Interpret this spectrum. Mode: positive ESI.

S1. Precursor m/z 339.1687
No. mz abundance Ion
1 130.0595 100.0
2 115.0488 71.4 C4H7N2O2+
3 204.0749 57.0
4 128.0526 39.4
5 154.0591 36.8
6 103.0490 34.8 C3H7N2O2+
7 117.0542 33.8 C5H9O3+
8 106.0598 30.2
9 167.0669 28.5
10 127.0486 27.7 C5H7N2O2+
11 151.0558 23.7
12 129.0629 21.3
13 143.0666 19.2
14 180.0747 17.2
15 217.0825 15.4
16 191.0688 15.1 C11H11O3+
17 140.0443 12.6
18 218.0899 11.6
19 104.0455 10.3
20 205.0818 10.1
21 152.0561 9.8
22 139.0488 9.7 C6H7N2O2+
Call: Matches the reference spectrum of Perivine. Formula C20H22N2O3, ion [M+H]+, structure [nH]1c2c(c3ccccc13)CC1NCC(=CC)C(CC2=O)C1C(=O)OC. Regioisomers cannot be ruled out by MS2.

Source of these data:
Run type: standard
Method: LC-ESI-QTOF positive mode, C18, MS/MS 30/50/70 eV
Material: pure compound standard: Perivine
Extract: methanol
Title: MetaboLights MTBLS142 - GNPS Collected tandem mass spectrometry data on monoterpene indole alkaloids from natural product chemistry research
MassIVE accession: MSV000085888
